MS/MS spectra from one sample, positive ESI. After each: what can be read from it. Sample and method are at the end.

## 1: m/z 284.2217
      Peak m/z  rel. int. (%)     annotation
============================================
        69.070              4        C5H9+
        91.054             25        C7H7+
        95.086              5       C7H11+
       105.034             24       C7H5O+
       109.101              4       C8H13+
       149.060            100      C9H9O2+
       163.075             51
       221.190              4 C15H25O+ loss of CH5NO2
       238.217             17 C15H28NO+ loss of CH2O2
       256.227             60 C15H30NO2+ loss of CO
       257.230             11
       266.211             26 C16H28NO2+ loss of H2O
       267.217              5
       284.222             91    precursor
Call: The ion is C16H30NO3+. Estimated probability 0.96. RT = 3.6 min

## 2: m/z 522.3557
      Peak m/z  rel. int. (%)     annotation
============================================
        60.081              5      C3H10N+
        86.097             18      C5H12N+
        89.060              4
       104.107             92     C5H14NO+
       125.000              6     C2H6O4P+
       184.073            100   C5H15NO4P+
       185.077              5
       504.345              5 C26H51NO6P+ loss of H2O
       522.355             13    precursor
Call: Lipid: LPC 18:1 (C26H52NO7P, [M+H]+). RT = 4.2 min

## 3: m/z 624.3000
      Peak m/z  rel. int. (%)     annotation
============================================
        85.029             71      C4H5O2+
        97.028             10      C5H5O2+
        99.044             13      C5H7O2+
       103.039             88      C4H7O3+
       104.042              5
       107.049             29       C7H7O+
       109.029             11      C6H5O2+
       127.039            100      C6H7O3+
       145.050             77      C6H9O4+
       163.060             49     C6H11O5+
       187.060              9     C8H11O5+
       205.070              5     C8H13O6+
       211.075              5    C14H11O2+
       247.081              9    C10H15O7+
       277.122             13    C19H17O2+
       295.132              8    C19H19O3+
       307.102              9    C12H19O9+
       447.346              5
Call: C31H46NO12+; most likely C31H42O12 as [M+NH4]+. No structure assigned. Likely class: Saccharolipids. Estimated probability 0.97. RT = 2.7 min.
Structure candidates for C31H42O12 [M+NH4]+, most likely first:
CC(O)(CC(=O)O)CC(=O)OCC1OC(OC(CCCCc2ccc(O)cc2)CCc2ccc(O)cc2)C(O)C(O)C1O (in silico) 0.15
not listed 0.85

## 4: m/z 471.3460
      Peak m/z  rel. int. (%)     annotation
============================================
        57.070             39        C4H9+
        59.050             25       C3H7O+
        71.086             34       C5H11+
        81.070             19        C6H9+
        85.101             21       C6H13+
        87.044             26      C4H7O2+
        95.086             23       C7H11+
       103.076             25     C5H11O2+
       109.101             26       C8H13+
       121.065             21       C8H9O+
       121.101             24       C9H13+
       205.050             25     C11H9O4+
       223.060             21
       251.055             26
       407.331             30 C29H43O+ loss of CH2O2 + H2O
       435.326             40 C30H43O2+ loss of 2 H2O
       453.337            100 C30H45O3+ loss of H2O
       454.340             34
Call: C30H47O4+; most likely C30H46O4 as [M+H]+. No structure assigned. Estimated probability 0.91. RT = 4.9 min.
Structure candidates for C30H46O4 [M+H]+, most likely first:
7-Oxo-ganoderic acid Z, CC(=CCCC(C)C1CCC2(C)C3=C(CCC12C)C1(C)CCC(O)C(C)(C)C1CC3=O)C(=O)O 0.13
not listed 0.87

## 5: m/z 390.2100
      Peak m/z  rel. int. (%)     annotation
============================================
        57.070             14        C4H9+
        59.050             18       C3H7O+
        71.086             16       C5H11+
        91.054             22        C7H7+
        93.070             36        C7H9+
       105.034             11       C7H5O+
       125.060             14      C7H9O2+
       135.044             17      C8H7O2+
       137.060             58      C8H9O2+
       149.023            100      C8H5O3+
       149.060             15      C9H9O2+
       155.070             47     C8H11O3+
       167.034             11      C8H7O4+
       173.081             26     C8H13O4+
       197.081             29    C10H13O4+
       207.065              8    C11H11O4+
       215.092             46    C10H15O5+
       257.102             10    C12H17O6+
Call: C18H32NO8+; most likely C18H28O8 as [M+NH4]+. No structure assigned. Estimated probability 0.99. RT = 3.8 min

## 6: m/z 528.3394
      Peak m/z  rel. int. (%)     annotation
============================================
        59.050              9       C3H7O+
        81.070              4        C6H9+
        87.044              7      C4H7O2+
        89.060             13      C4H9O2+
        95.086              5       C7H11+
        99.044              9      C5H7O2+
       103.039             44      C4H7O3+
       107.085              6       C8H11+
       109.101              4       C8H13+
       125.096              5      C8H13O+
       133.086             10     C6H13O3+
       133.101              4      C10H13+
       135.117              6      C10H15+
       147.065              5     C6H11O4+
       197.154            100    C12H21O2+
       198.157             14
       395.295              5
Call: C24H50NO11+; most likely C24H46O11 as [M+NH4]+. No structure assigned. Estimated probability 0.92. RT = 3.2 min

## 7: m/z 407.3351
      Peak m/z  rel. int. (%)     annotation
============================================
        57.070             58        C4H9+
        59.050             14
        69.070              7        C5H9+
        71.086             57       C5H11+
        77.060              7
        83.086              7       C6H11+
        85.101             40       C6H13+
        87.044             27      C4H7O2+
        89.060            100
       103.039             35
       103.075             12
       133.086             38
       147.101              8
       163.097             42
       191.092             14
       195.123             10     C8H19O5+
       209.102             24
       391.305              7
Call: Level 3: C22H46O6 | [M+H]+ | Laureth-5 or isomer | CCCCCCCCCCCCOCCOCCOCCOCCOCCO Chain, branch and double-bond positions are not determined. Belongs to Organic oxygen compounds / Organooxygen compounds. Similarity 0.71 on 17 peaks. RT = 4.7 min

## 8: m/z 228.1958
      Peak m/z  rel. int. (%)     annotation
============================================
        67.055             33        C5H7+
        69.070             26        C5H9+
        81.070             40        C6H9+
        83.086             51       C6H11+
        95.086            100       C7H11+
        97.065             25       C6H9O+
        97.101             32       C7H13+
        99.044             19      C5H7O2+
       109.101             77       C8H13+
       119.086             22       C9H11+
       125.060             47      C7H9O2+
       133.101             25 C10H13+ loss of C3H13NO2
       153.055             71
       175.148             59 C13H19+ loss of 2 H2O + NH3
       193.122             27
       193.159             29 C13H21O+ loss of H2O + NH3
       211.133             23
       212.066             26
Call: The ion is C13H26NO2+. Likely class: Fatty Acyls. Estimated probability 1.00. RT = 3.2 min

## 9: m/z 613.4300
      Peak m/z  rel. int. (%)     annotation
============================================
        57.070             53        C4H9+
        59.050             88       C3H7O+
        67.055             11        C5H7+
        69.070             21        C5H9+
        71.086             52       C5H11+
        73.029             63      C3H5O2+
        81.070             26        C6H9+
        85.101             33       C6H13+
        87.044             59      C4H7O2+
        89.060             91
        95.085             23       C7H11+
        97.101             23       C7H13+
       109.101             11       C8H13+
       117.091             12     C6H13O2+
       121.101             20       C9H13+
       133.086             48
       177.112             12
       613.427            100    precursor
Call: C32H62NaO9+; most likely C32H62O9 as [M+Na]+. No structure assigned. Likely class: Fatty Acyls. Another ion of the same compound would help confirm this. Estimated probability 0.93. RT = 5.3 min

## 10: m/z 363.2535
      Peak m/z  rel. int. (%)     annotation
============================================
        57.070             24        C4H9+
        69.070             22        C5H9+
        81.070             19        C6H9+
        83.086             42       C6H11+
        95.086             31       C7H11+
       105.034             16       C7H5O+
       107.086             18       C8H11+
       109.101             25       C8H13+
       111.080             22      C7H11O+
       121.101             18       C9H13+
       125.060             17      C7H9O2+
       149.060             28      C9H9O2+
       151.097             24     C6H15O4+
       157.086             24     C8H13O3+
       175.097            100     C8H15O4+
       209.117             94    C12H17O3+
       327.254             16
       363.252             27    precursor
Call: The ion is C22H35O4+. Estimated probability 1.00. RT = 4.0 min

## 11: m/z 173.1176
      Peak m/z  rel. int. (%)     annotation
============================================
        55.055              4        C4H7+
        59.050              5       C3H7O+
        67.055             78        C5H7+
        68.058              4
        81.070              7 C6H9+ loss of C3H8O3
        83.086              8 C6H11+ loss of C3H6O3
        95.086              6 C7H11+ loss of C2H6O3
       109.101            100 C8H13+ loss of CH2O2 + H2O
       110.105              9
       119.086              7 C9H11+ loss of 3 H2O
       122.019             11
       130.061              5
       137.096              5 C9H13O+ loss of 2 H2O
       150.014             21
       155.107              5 C9H15O2+ loss of H2O
       173.118             12    precursor
Call: The ion is C9H17O3+. Estimated probability 1.00. RT = 3.2 min

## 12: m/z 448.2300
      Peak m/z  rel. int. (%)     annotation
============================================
        95.086              4       C7H11+
       105.034             11       C7H5O+
       133.065              5       C9H9O+
       145.065             12      C10H9O+
       149.060             87      C9H9O2+
       150.063              7
       163.076              6    C10H11O2+
       189.091              6    C12H13O2+
       221.117             36    C13H17O3+
       222.121              5
       239.127             13    C13H19O4+
       265.143            100    C15H21O4+
       266.147             15
       343.154              9    C20H23O5+
Call: C24H34NO7+; most likely C24H30O7 as [M+NH4]+. No structure assigned. Estimated probability 0.96. RT = 3.7 min

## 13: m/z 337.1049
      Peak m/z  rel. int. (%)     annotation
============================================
        69.070              5        C5H9+
        81.070              7        C6H9+
        85.065              4       C5H9O+
        93.070              8        C7H9+
        95.049              4       C6H7O+
        95.086             13       C7H11+
       101.060             11      C5H9O2+
       107.049             36       C7H7O+
       107.085              8       C8H11+
       109.065              6       C7H9O+
       109.102              6       C8H13+
       121.101              4       C9H13+
       123.081              7      C8H11O+
       133.065              8       C9H9O+
       133.101              6      C10H13+
       151.112              5     C10H15O+
       211.093              7
       337.104            100    precursor
Call: C18H18NaO5+; most likely C18H18O5 as [M+Na]+. No structure assigned. Estimated probability 0.80. RT = 3.1 min

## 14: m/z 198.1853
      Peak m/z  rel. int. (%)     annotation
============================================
        55.055              1        C4H7+
        57.070              1        C4H9+
        69.070              4        C5H9+
        71.086              1       C5H11+
        74.097              1      C4H12N+
        83.086              1       C6H11+
        86.060             14      C4H8NO+
        87.064              1
        95.086              1       C7H11+
       100.076              1 C5H10NO+ loss of C7H14
       111.117              3 C8H15+ loss of C4H9NO
       198.185            100    precursor
Call: C12H24NO+; most likely C12H23NO as [M+H]+. No structure assigned. Estimated probability 0.86. RT = 3.7 min

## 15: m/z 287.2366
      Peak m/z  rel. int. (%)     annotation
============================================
        93.070              5        C7H9+
       107.086              5       C8H11+
       109.065              2       C7H9O+
       109.101             10       C8H13+
       123.116              5       C9H15+
       135.081              3      C9H11O+
       135.117              6      C10H15+
       137.096              4      C9H13O+
       149.096              5     C10H13O+
       163.112             39     C11H15O+
       164.115              4
       199.148              3 C15H19+ loss of C5H12O
       213.164              3 C16H21+ loss of C4H10O
       231.174             10 C16H23O+ loss of C4H8
       245.190              3 C17H25O+ loss of C3H6
       287.237            100    precursor
Call: C20H31O+; most likely C20H30O as [M+H]+. No structure assigned. Likely class: Prenol lipids. Estimated probability 0.95. RT = 5.0 min

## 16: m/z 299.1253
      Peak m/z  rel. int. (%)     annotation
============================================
        59.050             11       C3H7O+
        67.055             12        C5H7+
        81.070             21        C6H9+
        89.060             20
        95.086             24       C7H11+
       105.034             21       C7H5O+
       107.049            100       C7H7O+
       108.052             14
       109.101             16       C8H13+
       111.081             14      C7H11O+
       121.101             13       C9H13+
       133.065             25       C9H9O+
       133.086             18
       134.068             23
       163.076             21    C10H11O2+
       164.079             36
       283.174             12
       299.125             73    precursor
Call: The ion is C16H20NaO4+. Another ion of the same compound would help confirm this. Estimated probability 0.91. RT = 3.3 min

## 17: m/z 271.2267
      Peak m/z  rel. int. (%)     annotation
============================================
        55.055             17        C4H7+
        57.070             16        C4H9+
        67.055             28        C5H7+
        69.070             48        C5H9+
        81.070             62        C6H9+
        83.086             52       C6H11+
        95.086            100       C7H11+
        97.101             42       C7H13+
       109.101             62       C8H13+
       111.117             23       C8H15+
       121.101             20       C9H13+
       123.117             26       C9H15+
       133.101             15      C10H13+
       135.117             32      C10H15+
       161.133             14
       217.195             38 C16H25+ loss of 3 H2O
       235.206             26 C16H27O+ loss of 2 H2O
       271.227             34    precursor
Call: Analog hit: 8-hydroxy-8-(3-octyloxiran-2-yl)octanoic acid | CCCCCCCCC1OC1C(O)CCCCCCC(=O)O | [M+H]+ | delta -44.0262 | -C2H4O. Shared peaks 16, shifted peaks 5. Formula C16H30O3, [M+H]+. The link is tentative. RT = 4.1 min

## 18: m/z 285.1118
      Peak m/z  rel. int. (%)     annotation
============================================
        91.054             25        C7H7+
       105.034             26       C7H5O+
       149.060            100      C9H9O2+
       150.063             10
       163.075             47    C10H11O2+
       164.079              5
       238.217              8
       256.227             34
       257.231              8
       266.211             13
Call: C17H17O4+; most likely C17H16O4 as [M+H]+. No structure assigned. Likely class: Benzene and substituted derivatives. Estimated probability 0.96. RT = 3.6 min.
Structure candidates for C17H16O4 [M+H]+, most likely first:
2-(2-phenylacetyl)oxyethyl benzoate, O=C(Cc1ccccc1)OCCOC(=O)c1ccccc1 0.51
not listed 0.49

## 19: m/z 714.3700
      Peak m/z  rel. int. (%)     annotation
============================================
        60.045             17      C2H6NO+
        84.045             18      C4H6NO+
        96.044             11      C5H6NO+
        98.060             10      C5H8NO+
       126.055             83     C6H8NO2+
       138.055             48     C7H8NO2+
       144.066             52    C6H10NO3+
       168.066             17    C8H10NO3+
       186.076             71    C8H12NO4+
       204.087            100    C8H14NO5+
       205.090              7
Call: The ion is C35H56NO14+. Likely class: Steroids and steroid derivatives. Estimated probability 0.93. RT = 2.8 min

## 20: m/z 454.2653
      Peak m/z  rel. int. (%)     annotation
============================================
        81.070              9        C6H9+
        85.029             57      C4H5O2+
        93.070              7        C7H9+
        95.086              8       C7H11+
        97.028             10      C5H5O2+
        99.044             17      C5H7O2+
       103.039             75      C4H7O3+
       107.086             10       C8H11+
       109.028             10      C6H5O2+
       109.101              7       C8H13+
       119.085              7       C9H11+
       127.039            100      C6H7O3+
       133.101              7      C10H13+
       145.050             60      C6H9O4+
       163.060             46     C6H11O5+
       187.060              7     C8H11O5+
       307.102              8
       355.263             11
Call: C20H40NO10+; most likely C20H36O10 as [M+NH4]+. No structure assigned. Likely class: Saccharolipids. Estimated probability 0.96. RT = 2.8 min.
Structure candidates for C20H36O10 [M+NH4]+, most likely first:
CCCCCC(CC)OC1OC(COC(=O)CC(C)(O)CC(=O)O)C(O)C(O)C1O 0.16
CCCCCCCCOC1OC(COC(=O)CC(C)(O)CC(=O)O)C(O)C(O)C1O (in silico) 0.03
not listed 0.81

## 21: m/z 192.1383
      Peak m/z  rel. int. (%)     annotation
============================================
        59.050              5       C3H7O+
        91.054              5        C7H7+
        93.070              8 C7H9+ loss of C5H9NO
       100.076              6 C5H10NO+ loss of C7H8
       105.070              7 C8H9+ loss of C4H9NO
       107.086              7 C8H11+ loss of C4H7NO
       109.101              5 C8H13+ loss of C4H5NO
       119.049            100 C8H7O+ loss of C4H11N
       119.086              7 C9H11+ loss of C3H7NO
       120.053              9
       128.019              6
       133.065              5 C9H9O+ loss of C3H9N
       133.101             19 C10H13+ loss of C2H5NO
       135.080              7 C9H11O+ loss of C3H7N
       135.117             17 C10H15+ loss of C2H3NO
       147.117              5 C11H15+ loss of CH3NO
       175.148              9
       192.138             96    precursor
Call: The ion is C12H18NO+. Estimated probability 1.00. RT = 3.1 min

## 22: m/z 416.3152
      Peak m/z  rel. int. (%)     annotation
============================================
        76.040            100     C2H6NO2+
        81.070             20        C6H9+
        85.065             29       C5H9O+
        93.070             14        C7H9+
        95.086             18       C7H11+
        99.044             37      C5H7O2+
       101.060             13      C5H9O2+
       107.086             16       C8H11+
       119.086             12       C9H11+
       133.101             26      C10H13+
       135.117             14      C10H15+
       147.117             16      C11H15+
       175.112             23     C12H15O+
       193.122             29    C12H17O2+
       211.133             37    C12H19O3+
       323.274             31 C24H35+ loss of C2H7NO3
       341.284             15 C24H37O+ loss of C2H5NO2
       416.316             24    precursor
Call: The ion is C26H42NO3+. Likely class: Steroids and steroid derivatives. Estimated probability 1.00. RT = 3.3 min

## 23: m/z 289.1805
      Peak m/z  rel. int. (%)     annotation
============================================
        69.070             20        C5H9+
        81.070             26        C6H9+
        83.086             21       C6H11+
        93.070             18        C7H9+
        95.086             24       C7H11+
        97.101             20       C7H13+
       105.034             19       C7H5O+
       107.085             14       C8H11+
       109.101             18       C8H13+
       119.085             13       C9H11+
       121.101             13       C9H13+
       123.080             23      C8H11O+
       133.101             16      C10H13+
       149.060            100      C9H9O2+
       159.081             14     C11H11O+
       217.196             23 C16H25+ loss of C2O3
       235.206             15
       289.180             37    precursor
Call: The ion is C18H25O3+. Estimated probability 1.00. RT = 3.5 min

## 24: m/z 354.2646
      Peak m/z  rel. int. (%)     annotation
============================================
        67.055             11        C5H7+
        81.070             11        C6H9+
        93.070             11        C7H9+
        95.086             12       C7H11+
       100.112             12      C6H14N+
       107.086             11       C8H11+
       109.101             16       C8H13+
       137.096             12      C9H13O+
       154.123            100     C9H16NO+
       155.126              9
       167.107              9    C10H15O2+
       172.133             61    C9H18NO2+
       196.133             49   C11H18NO2+
       214.144             13   C11H20NO3+
       277.215             16 C18H29O2+ loss of C2H7NO2
       294.242             20 C18H32NO2+ loss of C2H4O2
       336.254              9 C20H34NO3+ loss of H2O
       354.266             30    precursor
Call: The ion is C20H36NO4+. Estimated probability 0.98. RT = 3.7 min

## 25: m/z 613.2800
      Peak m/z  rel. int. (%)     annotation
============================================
       107.086              9       C8H11+
       121.101              8       C9H13+
       126.022            100    C2H8NO3S+
       145.101              9      C11H13+
       147.117              9      C11H15+
       151.039             45      C8H7O3+
       159.117             15      C12H15+
       180.102             35   C10H14NO2+
       208.064             12   C7H14NO4S+
       261.108             11
       319.242             11
       337.252             26
       375.212             37
       450.268              9
       462.268             45
       463.270             18
       480.277             45
       481.281             14
Call: C26H49N2O10S2+; most likely C26H45NO10S2 as [M+NH4]+. No structure assigned. Likely class: Steroids and steroid derivatives. Estimated probability 0.93. RT = 2.9 min.
Structure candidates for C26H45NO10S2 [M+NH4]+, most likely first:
CC(CCC(=O)NCCS(=O)(=O)O)C1CCC2C3C(OS(=O)(=O)O)C(O)C4CC(O)CCC4(C)C3CCC12C 0.16
not listed 0.84

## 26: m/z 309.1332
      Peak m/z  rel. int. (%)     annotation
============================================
        71.049              5       C4H7O+
        74.097              6
        99.044             23      C5H7O2+
       105.034             11       C7H5O+
       143.070             29     C7H11O3+
       149.060            100      C9H9O2+
       150.063             10
       291.195              9
Call: C16H21O6+; most likely C16H20O6 as [M+H]+. No structure assigned. Likely class: Benzene and substituted derivatives. Estimated probability 0.99. RT = 3.1 min.
Structure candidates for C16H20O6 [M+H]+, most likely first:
CC(=O)CCC(=O)OCCOCCOC(=O)c1ccccc1 (in silico) 0.21
not listed 0.79

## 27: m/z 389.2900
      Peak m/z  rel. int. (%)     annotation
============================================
        67.055             59        C5H7+
        69.070             40        C5H9+
        81.070            100        C6H9+
        93.070             89        C7H9+
        95.086             87       C7H11+
        97.101             40       C7H13+
       107.086             53       C8H11+
       109.101             89       C8H13+
       121.101             49       C9H13+
       125.096             45      C8H13O+
       135.117             38      C10H15+
       149.060             40      C9H9O2+
       151.112             43     C10H15O+
       173.117             44     C9H17O3+
       279.231             50    C18H31O2+
       281.211             48
       293.211             46 C18H29O3+ loss of C3H12O3
       353.270             39 C21H37O4+ loss of 2 H2O
Call: C21H41O6+; most likely C21H40O6 as [M+H]+. No structure assigned. Estimated probability 0.91. RT = 3.5 min

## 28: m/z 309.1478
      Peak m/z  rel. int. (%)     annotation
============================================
       105.070             17        C8H9+
       107.049             50       C7H7O+
       131.049             15       C9H7O+
       133.065             48       C9H9O+
       137.060             62      C8H9O2+
       147.044             19      C9H7O2+
       147.080             20     C10H11O+
       161.060             40     C10H9O2+
       162.068             58   C10H10O2+•
       163.075             17    C10H11O2+
       185.096             19     C13H13O+
       229.086             16 C14H13O3+ loss of C6H8
       235.075             41 C16H11O2+ loss of C4H10O
       255.102             16 C16H15O3+ loss of C4H6
       267.101             21 C17H15O3+ loss of C3H6
       277.122             18 C19H17O2+ loss of CH4O
       291.194             15
       309.148            100    precursor
Call: The ion is C20H21O3+. Estimated probability 0.98. RT = 3.4 min

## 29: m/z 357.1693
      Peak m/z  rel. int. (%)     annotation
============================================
       105.034             52       C7H5O+
       119.049             75       C8H7O+
       120.053              6
       163.075             84    C10H11O2+
       164.079              9
       177.091            100    C11H13O2+
       178.095             12
Call: C21H25O5+; most likely C21H24O5 as [M+H]+. No structure assigned. Likely class: Benzene and substituted derivatives. Estimated probability 0.99. RT = 4.5 min

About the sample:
Source: Homo sapiens
Instrument: Q Exactive
Material: feces
Method: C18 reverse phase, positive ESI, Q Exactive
Time: day 5
Extract: ethanol-water (9:1)
Keywords: SEED, untargeted metabolomics, fecal
MassIVE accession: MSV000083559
